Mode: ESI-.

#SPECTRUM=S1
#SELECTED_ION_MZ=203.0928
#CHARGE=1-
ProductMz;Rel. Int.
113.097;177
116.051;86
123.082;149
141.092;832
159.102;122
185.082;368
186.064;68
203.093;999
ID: The ion is C9H15O5-. Elutes at 5.1 min. Collision energy 30.
Assigned peaks: 113.097 C7H13O- loss of C2H2O4; 123.082 C8H11O- loss of CH4O4; 141.092 C8H13O2- loss of CH2O3; 159.102 C8H15O3- loss of CO2; 185.082 C9H13O4- loss of H2O; 203.093 C9H15O5- (precursor)

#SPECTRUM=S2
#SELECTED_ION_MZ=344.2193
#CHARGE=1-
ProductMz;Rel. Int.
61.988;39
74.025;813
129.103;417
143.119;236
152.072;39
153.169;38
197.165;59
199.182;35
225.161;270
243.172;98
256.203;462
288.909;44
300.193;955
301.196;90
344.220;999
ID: C16H30N3O5-; most likely C16H31N3O5 as [M-H]-. No structure assigned. Likely class: Polypeptides. Elutes at 5.1 min. Collision energy 30.
Assigned peaks: 74.025 C2H4NO2-; 129.103 C6H13N2O-; 143.119 C7H15N2O-; 152.072 C8H10NO2-; 197.165 C11H21N2O-; 225.161 C12H21N2O2-; 243.172 C12H23N2O3-; 256.203 C13H26N3O2- loss of C3H4O3; 300.193 C14H26N3O4- loss of C2H4O; 344.220 C16H30N3O5- (precursor)

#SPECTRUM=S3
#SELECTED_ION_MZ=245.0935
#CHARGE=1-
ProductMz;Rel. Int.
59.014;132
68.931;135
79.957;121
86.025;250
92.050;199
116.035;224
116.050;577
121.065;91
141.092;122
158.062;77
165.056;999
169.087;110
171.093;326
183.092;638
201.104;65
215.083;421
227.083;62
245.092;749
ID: C13H13N2O3-; most likely C13H14N2O3 as [M-H]-. No structure assigned. Elutes at 5.2 min. Collision energy 30.
Assigned peaks: 59.014 C2H3O2-; 86.025 C3H4NO2-; 92.050 C6H6N-; 116.035 C4H6NO3-; 116.050 C8H6N-; 121.065 C8H9O-; 158.062 C10H8NO- loss of C3H5NO2; 165.056 C9H9O3- loss of C4H4N2; 171.093 C11H11N2- loss of C2H2O3; 183.092 C12H11N2- loss of CH2O3; 201.104 C12H13N2O- loss of CO2; 215.083 C12H11N2O2- loss of CH2O; 227.083 C13H11N2O2- loss of H2O; 245.092 C13H13N2O3- (precursor)
Candidates for C13H14N2O3 [M-H]-, with the chance of each: O=C(O)C1Cc2c([nH]c3ccccc23)C(CO)N1: 38%; O=C(O)C(Cc1c[nH]c2ccccc12)N=CCO: 6%; not listed: 56%

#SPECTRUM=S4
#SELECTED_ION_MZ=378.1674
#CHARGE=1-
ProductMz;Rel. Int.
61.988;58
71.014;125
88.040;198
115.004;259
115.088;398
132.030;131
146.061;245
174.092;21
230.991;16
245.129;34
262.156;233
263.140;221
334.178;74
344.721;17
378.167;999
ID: The ion is C18H24N3O6-. Likely class: Polypeptides. Elutes at 4.8 min. Collision energy 30.
Assigned peaks: 71.014 C3H3O2-; 88.040 C3H6NO2-; 115.004 C4H3O4-; 115.088 C5H11N2O-; 132.030 C4H6NO4-; 146.061 C9H8NO-; 174.092 C11H12NO-; 245.129 C14H17N2O2-; 262.156 C14H20N3O2-; 263.140 C14H19N2O3-; 334.178 C17H24N3O4- loss of CO2; 378.167 C18H24N3O6- (precursor)

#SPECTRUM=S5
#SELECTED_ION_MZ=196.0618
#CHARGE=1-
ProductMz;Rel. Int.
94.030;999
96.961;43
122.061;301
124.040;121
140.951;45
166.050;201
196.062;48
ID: C9H10NO4-; most likely C9H11NO4 as [M-H]-. No structure assigned. Elutes at 5.0 min. Collision energy 30.
Assigned peaks: 94.030 C5H4NO-; 122.061 C7H8NO- loss of C2H2O3; 124.040 C6H6NO2- loss of C3H4O2; 166.050 C8H8NO3- loss of CH2O; 196.062 C9H10NO4- (precursor)
Candidates for C9H11NO4 [M-H]-, with the chance of each: alapyridaine, CC(C(=O)[O-])[n+]1cc(O)ccc1CO: 6%; 2-[2-formyl-5-(hydroxymethyl)pyrrol-1-yl]propanoic acid, CC(C(=O)O)n1c(C=O)ccc1CO (in silico): 3%; CCn1cc(C(=O)O)c(=O)cc1CO (in silico): 3%; not listed: 88%

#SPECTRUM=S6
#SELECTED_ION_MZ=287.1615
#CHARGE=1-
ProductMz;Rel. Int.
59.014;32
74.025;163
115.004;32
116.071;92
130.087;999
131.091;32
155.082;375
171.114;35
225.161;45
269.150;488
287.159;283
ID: C13H23N2O5-; most likely C13H24N2O5 as [M-H]-. No structure assigned. Likely class: Carboxylic acids and derivatives. Elutes at 5.3 min. Collision energy 30.
Assigned peaks: 74.025 C2H4NO2-; 116.071 C5H10NO2-; 130.087 C6H12NO2-; 155.082 C7H11N2O2-; 225.161 C12H21N2O2- loss of CH2O3; 269.150 C13H21N2O4- loss of H2O; 287.159 C13H23N2O5- (precursor)

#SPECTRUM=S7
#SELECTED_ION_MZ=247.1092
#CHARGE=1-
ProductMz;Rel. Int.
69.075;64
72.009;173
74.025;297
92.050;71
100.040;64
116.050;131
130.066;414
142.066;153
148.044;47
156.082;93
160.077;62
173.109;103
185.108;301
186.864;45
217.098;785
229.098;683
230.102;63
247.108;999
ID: C13H15N2O3-; most likely C13H16N2O3 as [M-H]-. No structure assigned. Elutes at 4.8 min. Collision energy 30.
Assigned peaks: 72.009 C2H2NO2-; 74.025 C2H4NO2-; 92.050 C6H6N-; 100.040 C4H6NO2-; 116.050 C8H6N-; 130.066 C9H8N-; 142.066 C10H8N-; 156.082 C11H10N- loss of C2H5NO3; 160.077 C10H10NO- loss of C3H5NO2; 173.109 C11H13N2- loss of C2H2O3; 185.108 C12H13N2- loss of CH2O3; 217.098 C12H13N2O2- loss of CH2O; 229.098 C13H13N2O2- loss of H2O; 247.108 C13H15N2O3- (precursor)
Candidates for C13H16N2O3 [M-H]-, with the chance of each: 2-amino-3-[2-(2-hydroxyethyl)-1H-indol-3-yl]propanoic acid, NC(Cc1c(CCO)[nH]c2ccccc12)C(=O)O: 34%; NC(CC12OCCC1Nc1ccccc12)C(=O)O: 9%; NC(CC12CCOC1Nc1ccccc12)C(=O)O: 6%; NC(CC12COCC1Nc1ccccc12)C(=O)O: 4%; not listed: 47%

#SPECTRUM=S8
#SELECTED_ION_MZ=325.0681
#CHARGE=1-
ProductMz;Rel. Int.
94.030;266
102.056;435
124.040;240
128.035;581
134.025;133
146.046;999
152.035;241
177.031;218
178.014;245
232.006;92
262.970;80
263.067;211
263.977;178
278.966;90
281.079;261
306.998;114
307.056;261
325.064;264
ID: C13H13N2O8-; most likely C13H14N2O8 as [M-H]-. No structure assigned. Likely class: Carboxylic acids and derivatives. Elutes at 4.8 min. Collision energy 30.
Assigned peaks: 94.030 C5H4NO-; 102.056 C4H8NO2-; 124.040 C6H6NO2-; 128.035 C5H6NO3-; 134.025 C7H4NO2-; 146.046 C5H8NO4-; 152.035 C7H6NO3-; 177.031 C8H5N2O3-; 263.067 C12H11N2O5- loss of CH2O3; 281.079 C12H13N2O6- loss of CO2; 307.056 C13H11N2O7- loss of H2O; 325.064 C13H13N2O8- (precursor)

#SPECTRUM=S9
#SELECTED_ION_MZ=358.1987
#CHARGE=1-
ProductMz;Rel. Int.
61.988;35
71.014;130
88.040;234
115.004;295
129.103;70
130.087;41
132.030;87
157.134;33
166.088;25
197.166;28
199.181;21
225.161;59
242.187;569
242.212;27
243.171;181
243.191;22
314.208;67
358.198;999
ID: The ion is C16H28N3O6-. Elutes at 4.8 min. Collision energy 30.
Assigned peaks: 71.014 C3H3O2-; 88.040 C3H6NO2-; 115.004 C4H3O4-; 129.103 C6H13N2O-; 130.087 C6H12NO2-; 132.030 C4H6NO4-; 157.134 C8H17N2O-; 166.088 C9H12NO2-; 197.166 C11H21N2O-; 225.161 C12H21N2O2-; 242.187 C12H24N3O2-; 242.212 C14H28NO2-; 243.171 C12H23N2O3-; 314.208 C15H28N3O4- loss of CO2; 358.198 C16H28N3O6- (precursor)

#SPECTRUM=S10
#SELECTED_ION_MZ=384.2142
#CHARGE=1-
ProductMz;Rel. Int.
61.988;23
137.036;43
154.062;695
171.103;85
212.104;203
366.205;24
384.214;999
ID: C18H30N3O6-; most likely C18H31N3O6 as [M-H]-. No structure assigned. Likely class: Carboxylic acids and derivatives. Elutes at 5.0 min. Collision energy 30.
Assigned peaks: 137.036 C6H5N2O2-; 154.062 C6H8N3O2-; 171.103 C9H15O3-; 212.104 C9H14N3O3-; 384.214 C18H30N3O6- (precursor)

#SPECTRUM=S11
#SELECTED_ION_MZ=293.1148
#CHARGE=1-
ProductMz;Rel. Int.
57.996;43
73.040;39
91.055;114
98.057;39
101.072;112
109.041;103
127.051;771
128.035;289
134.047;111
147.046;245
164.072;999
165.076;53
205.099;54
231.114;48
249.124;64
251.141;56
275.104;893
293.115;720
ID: The ion is C14H17N2O5-. Likely class: Carboxylic acids and derivatives. Elutes at 4.7 min. Collision energy 30.
Assigned peaks: 91.055 C7H7-; 101.072 C4H9N2O-; 109.041 C5H5N2O-; 127.051 C5H7N2O2-; 128.035 C5H6NO3-; 147.046 C9H7O2-; 164.072 C9H10NO2-; 205.099 C11H13N2O2- loss of C3H4O3; 231.114 C13H15N2O2- loss of CH2O3; 249.124 C13H17N2O3- loss of CO2; 275.104 C14H15N2O4- loss of H2O; 293.115 C14H17N2O5- (precursor)

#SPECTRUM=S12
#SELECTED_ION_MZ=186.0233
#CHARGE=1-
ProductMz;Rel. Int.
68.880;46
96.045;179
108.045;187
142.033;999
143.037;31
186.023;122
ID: C7H8NO3S-; most likely C7H9NO3S as [M-H]-. No structure assigned. Elutes at 4.7 min. Collision energy 30.
Assigned peaks: 96.045 C5H6NO- loss of C2H2O2S; 108.045 C6H6NO- loss of CH2O2S; 142.033 C6H8NOS- loss of CO2; 186.023 C7H8NO3S- (precursor)
Candidates for C7H9NO3S [M-H]-, with the chance of each: O=C(O)C1CSC2CCC(=O)N21: 22%; O=C1CCC2(C(=O)O)SCCN12: 6%; 2-(2-oxopropylidene)-1,3-thiazolidine-4-carboxylic acid, CC(=O)C=C1NC(C(=O)O)CS1: 3%; not listed: 69%

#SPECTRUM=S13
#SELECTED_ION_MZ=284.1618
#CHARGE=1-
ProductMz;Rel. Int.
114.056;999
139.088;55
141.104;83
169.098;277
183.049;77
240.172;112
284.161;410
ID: The ion is C13H22N3O4-. Elutes at 5.3 min. Collision energy 30.
Assigned peaks: 114.056 C5H8NO2-; 139.088 C7H11N2O-; 141.104 C7H13N2O-; 169.098 C8H13N2O2-; 240.172 C12H22N3O2- loss of CO2; 284.161 C13H22N3O4- (precursor)

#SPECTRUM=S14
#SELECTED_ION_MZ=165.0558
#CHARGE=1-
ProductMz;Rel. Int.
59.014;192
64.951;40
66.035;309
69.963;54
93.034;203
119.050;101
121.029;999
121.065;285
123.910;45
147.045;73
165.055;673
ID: The ion is C9H9O3-. Elutes at 5.0 min. Collision energy 30.
Assigned peaks: 59.014 C2H3O2-; 93.034 C6H5O- loss of C3H4O2; 119.050 C8H7O- loss of CH2O2; 121.029 C7H5O2- loss of C2H4O; 121.065 C8H9O- loss of CO2; 147.045 C9H7O2- loss of H2O; 165.055 C9H9O3- (precursor)

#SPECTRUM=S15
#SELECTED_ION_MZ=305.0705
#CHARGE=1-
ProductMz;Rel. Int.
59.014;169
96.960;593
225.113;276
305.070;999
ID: C12H17O7S-; most likely C12H18O7S as [M-H]-. No structure assigned. Elutes at 5.1 min. Collision energy 30.
Assigned peaks: 59.014 C2H3O2-; 96.960 HO4S-; 225.113 C12H17O4- loss of SO3; 305.070 C12H17O7S- (precursor)
Candidates for C12H18O7S [M-H]-, with the chance of each: Sulfo jasmonate, O=C(O)CC1CCC(=O)C1CC=CCCOS(=O)(=O)O: 30%; CC(C=CCC1C(=O)CCC1CC(=O)O)OS(=O)(=O)O: 7%; not listed: 63%

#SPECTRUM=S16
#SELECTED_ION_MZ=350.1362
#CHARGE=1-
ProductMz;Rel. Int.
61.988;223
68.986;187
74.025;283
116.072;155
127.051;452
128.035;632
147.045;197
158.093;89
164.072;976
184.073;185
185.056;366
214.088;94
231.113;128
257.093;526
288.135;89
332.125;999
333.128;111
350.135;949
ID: The ion is C16H20N3O6-. Likely class: Carboxylic acids and derivatives. Elutes at 5.0 min. Collision energy 30.
Assigned peaks: 74.025 C2H4NO2-; 116.072 C5H10NO2-; 127.051 C5H7N2O2-; 128.035 C5H6NO3-; 147.045 C9H7O2-; 158.093 C6H12N3O2-; 164.072 C9H10NO2-; 184.073 C7H10N3O3-; 185.056 C7H9N2O4-; 214.088 C13H12NO2-; 231.113 C13H15N2O2-; 257.093 C14H13N2O3- loss of C2H7NO3; 288.135 C15H18N3O3- loss of CH2O3; 332.125 C16H18N3O5- loss of H2O; 350.135 C16H20N3O6- (precursor)

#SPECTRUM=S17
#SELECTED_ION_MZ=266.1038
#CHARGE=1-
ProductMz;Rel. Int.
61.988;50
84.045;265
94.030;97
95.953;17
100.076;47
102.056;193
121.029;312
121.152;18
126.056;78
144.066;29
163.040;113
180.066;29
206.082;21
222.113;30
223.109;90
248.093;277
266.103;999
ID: The ion is C13H16NO5-. Likely class: Carboxylic acids and derivatives. Elutes at 4.9 min. Collision energy 30.
Assigned peaks: 84.045 C4H6NO-; 94.030 C5H4NO-; 100.076 C5H10NO-; 102.056 C4H8NO2-; 121.029 C7H5O2-; 126.056 C6H8NO2-; 144.066 C6H10NO3-; 163.040 C9H7O3-; 180.066 C9H10NO3- loss of C4H6O2; 206.082 C11H12NO3- loss of C2H4O2; 222.113 C12H16NO3- loss of CO2; 248.093 C13H14NO4- loss of H2O; 266.103 C13H16NO5- (precursor)

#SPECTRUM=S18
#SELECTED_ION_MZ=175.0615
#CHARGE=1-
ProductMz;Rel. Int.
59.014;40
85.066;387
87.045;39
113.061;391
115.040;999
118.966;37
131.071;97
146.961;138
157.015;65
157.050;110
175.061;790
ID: Level 2: 2-Isopropylmalic acid | C7H12O5 | [M-H]- | CC(C)C(O)(CC(=O)O)C(=O)O. Compound class: Lipids and lipid-like molecules / Fatty Acyls. Elutes at 5.1 min. Collision energy 30.
Assigned peaks: 59.014 C2H3O2- acetate or sugar cross-ring ion; 85.066 C5H9O- loss of C2H2O4; 87.045 C4H7O2- loss of C3H4O3; 113.061 C6H9O2- loss of CH2O3; 115.040 C5H7O3- from *C(O)(C(=O)O)C(C)C; 131.071 C6H11O3- loss of CO2; 157.050 C7H9O4- loss of H2O; 175.061 C7H11O5- (precursor)

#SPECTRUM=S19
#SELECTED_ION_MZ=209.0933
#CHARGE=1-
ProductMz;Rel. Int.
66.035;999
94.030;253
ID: C10H13N2O3-; most likely C10H14N2O3 as [M-H]-. No structure assigned. Likely class: Carboxylic acids and derivatives. Elutes at 4.9 min. Collision energy 30.
Assigned peaks: 66.035 C4H4N-; 94.030 C5H4NO-
Candidates for C10H14N2O3 [M-H]-, with the chance of each: 3-methyl-2-(1H-pyrrole-2-carbonylamino)butanoic acid, CC(C)C(NC(=O)c1ccc[nH]1)C(=O)O: 40%; 1-(6-hydroxy-3-pyridyl)-4-(methylamino)butan-1-one, CNCCCC(=O)c1ccc(O)nc1O: 5%; CC(C)C(N)C(=O)n1cccc1C(=O)O (in silico): 3%; not listed: 52%

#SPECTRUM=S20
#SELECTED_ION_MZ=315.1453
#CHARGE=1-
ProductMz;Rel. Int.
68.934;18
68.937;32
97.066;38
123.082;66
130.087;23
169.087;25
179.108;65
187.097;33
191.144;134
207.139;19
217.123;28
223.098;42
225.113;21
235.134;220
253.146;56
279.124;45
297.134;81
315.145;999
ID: C15H23O7-; most likely C15H24O7 as [M-H]-. No structure assigned. Elutes at 5.1 min. Collision energy 30.
Assigned peaks: 97.066 C6H9O-; 123.082 C8H11O-; 169.087 C9H13O3-; 179.108 C11H15O2-; 187.097 C9H15O4-; 191.144 C13H19O-; 207.139 C13H19O2-; 217.123 C14H17O2- loss of CH6O5; 223.098 C12H15O4- loss of C3H8O3; 225.113 C12H17O4- loss of C3H6O3; 235.134 C14H19O3- loss of CH4O4; 253.146 C14H21O4- loss of CH2O3; 279.124 C15H19O5- loss of 2 H2O; 297.134 C15H21O6- loss of H2O; 315.145 C15H23O7- (precursor)

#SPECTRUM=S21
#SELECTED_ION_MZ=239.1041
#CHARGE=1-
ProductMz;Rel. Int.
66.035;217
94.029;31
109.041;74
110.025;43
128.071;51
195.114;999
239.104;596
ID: C11H15N2O4-; most likely C11H16N2O4 as [M-H]-. No structure assigned. Likely class: Carboxylic acids and derivatives. Elutes at 5.0 min. Collision energy 30.
Assigned peaks: 66.035 C4H4N-; 109.041 C5H5N2O-; 110.025 C5H4NO2-; 128.071 C6H10NO2-; 195.114 C10H15N2O2- loss of CO2; 239.104 C11H15N2O4- (precursor)
Candidates for C11H16N2O4 [M-H]-, with the chance of each: NC(CCCCn1cccc1C(=O)O)C(=O)O (in silico): 17%; not listed: 83%

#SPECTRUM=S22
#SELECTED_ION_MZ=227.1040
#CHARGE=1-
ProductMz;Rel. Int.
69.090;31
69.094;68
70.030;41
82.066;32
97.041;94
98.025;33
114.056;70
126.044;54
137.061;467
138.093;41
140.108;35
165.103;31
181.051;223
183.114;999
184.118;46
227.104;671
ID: C10H15N2O4-; most likely C10H16N2O4 as [M-H]-. No structure assigned. Likely class: Carboxylic acids and derivatives. Elutes at 4.9 min. Collision energy 30.
Assigned peaks: 70.030 C3H4NO-; 97.041 C4H5N2O-; 114.056 C5H8NO2-; 137.061 C8H9O2- loss of C2H6N2O2; 138.093 C8H12NO- loss of C2H3NO3; 181.051 C9H9O4- loss of CH6N2; 183.114 C9H15N2O2- loss of CO2; 227.104 C10H15N2O4- (precursor)
Candidates for C10H16N2O4 [M-H]-, with the chance of each: CC(C)CC1NC(=O)C(CC(=O)O)NC1=O: 14%; 2-(5-butan-2-yl-3,6-dioxopiperazin-2-yl)acetic acid, CCC(C)C1NC(=O)C(CC(=O)O)NC1=O (in silico): 8%; not listed: 78%

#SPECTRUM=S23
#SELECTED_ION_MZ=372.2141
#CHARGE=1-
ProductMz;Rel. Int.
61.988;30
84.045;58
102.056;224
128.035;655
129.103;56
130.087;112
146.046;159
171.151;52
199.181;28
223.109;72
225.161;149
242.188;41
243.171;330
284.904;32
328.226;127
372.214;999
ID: The ion is C17H30N3O6-. Elutes at 4.9 min. Collision energy 30.
Assigned peaks: 84.045 C4H6NO-; 102.056 C4H8NO2-; 128.035 C5H6NO3-; 129.103 C6H13N2O-; 130.087 C6H12NO2-; 146.046 C5H8NO4-; 171.151 C9H19N2O-; 199.181 C11H23N2O-; 223.109 C11H15N2O3-; 225.161 C12H21N2O2-; 242.188 C12H24N3O2-; 243.171 C12H23N2O3-; 328.226 C16H30N3O4- loss of CO2; 372.214 C17H30N3O6- (precursor)

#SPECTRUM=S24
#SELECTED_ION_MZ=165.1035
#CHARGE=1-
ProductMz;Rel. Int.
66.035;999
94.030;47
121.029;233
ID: C9H13N2O-; most likely C9H14N2O as [M-H]-. No structure assigned. Elutes at 4.9 min. Collision energy 30.
Assigned peaks: 66.035 C4H4N- loss of C5H9NO; 94.030 C5H4NO- loss of C4H9N

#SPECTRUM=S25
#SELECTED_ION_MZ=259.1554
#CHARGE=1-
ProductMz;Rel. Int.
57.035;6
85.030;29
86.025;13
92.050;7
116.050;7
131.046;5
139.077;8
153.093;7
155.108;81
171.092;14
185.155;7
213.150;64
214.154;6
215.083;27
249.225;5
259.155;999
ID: The ion is C13H23O5-. Elutes at 5.3 min. Collision energy 30.
Assigned peaks: 57.035 C3H5O-; 85.030 C4H5O2-; 139.077 C8H11O2-; 153.093 C9H13O2-; 155.108 C9H15O2-; 185.155 C11H21O2- loss of C2H2O3; 213.150 C12H21O3- loss of CH2O2; 259.155 C13H23O5- (precursor)

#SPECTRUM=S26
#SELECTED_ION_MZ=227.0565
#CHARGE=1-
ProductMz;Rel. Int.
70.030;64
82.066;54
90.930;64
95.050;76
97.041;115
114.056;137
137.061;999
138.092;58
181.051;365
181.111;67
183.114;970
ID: The ion is C10H11O6-. Elutes at 4.8 min. Collision energy 30.
Assigned peaks: 95.050 C6H7O-; 137.061 C8H9O2- loss of C2H2O4; 181.051 C9H9O4- loss of CH2O2

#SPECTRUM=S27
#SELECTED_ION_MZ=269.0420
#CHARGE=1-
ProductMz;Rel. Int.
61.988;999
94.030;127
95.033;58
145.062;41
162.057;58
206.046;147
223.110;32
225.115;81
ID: The ion is C10H9N2O7-. Elutes at 5.3 min. Collision energy 30.
Assigned peaks: 94.030 C5H4NO-; 162.057 C9H8NO2-

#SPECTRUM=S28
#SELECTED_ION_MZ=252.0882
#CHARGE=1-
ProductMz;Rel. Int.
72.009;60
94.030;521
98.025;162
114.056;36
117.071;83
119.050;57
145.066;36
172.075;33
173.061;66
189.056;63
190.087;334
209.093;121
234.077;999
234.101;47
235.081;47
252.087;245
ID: C12H14NO5-; most likely C12H15NO5 as [M-H]-. No structure assigned. Elutes at 4.7 min. Collision energy 30.
Assigned peaks: 72.009 C2H2NO2-; 94.030 C5H4NO-; 98.025 C4H4NO2-; 117.071 C9H9-; 119.050 C8H7O-; 173.061 C11H9O2- loss of CH5NO3; 189.056 C11H9O3- loss of CH5NO2; 190.087 C11H12NO2- loss of CH2O3; 234.077 C12H12NO4- loss of H2O; 252.087 C12H14NO5- (precursor)
Candidates for C12H15NO5 [M-H]-, with the chance of each: 4-amino-2-benzyl-2-hydroxypentanedioic acid, NC(CC(O)(Cc1ccccc1)C(=O)O)C(=O)O: 28%; not listed: 72%

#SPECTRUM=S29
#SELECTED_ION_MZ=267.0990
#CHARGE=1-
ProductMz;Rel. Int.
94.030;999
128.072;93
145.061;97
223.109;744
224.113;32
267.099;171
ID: C12H15N2O5-; most likely C12H16N2O5 as [M-H]-. No structure assigned. Likely class: Carboxylic acids and derivatives. Elutes at 5.2 min. Collision energy 30.
Assigned peaks: 94.030 C5H4NO-; 128.072 C6H10NO2-; 145.061 C5H9N2O3-; 223.109 C11H15N2O3- loss of CO2; 267.099 C12H15N2O5- (precursor)
Candidates for C12H16N2O5 [M-H]-, with the chance of each: NC(CCCCn1cc(C(=O)O)ccc1=O)C(=O)O: 18%; NC(CCCCn1c(C=O)ccc1C(=O)O)C(=O)O (in silico): 15%; not listed: 67%

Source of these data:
Mass spectrometer: Thermo Scientific Q Exactive Plus
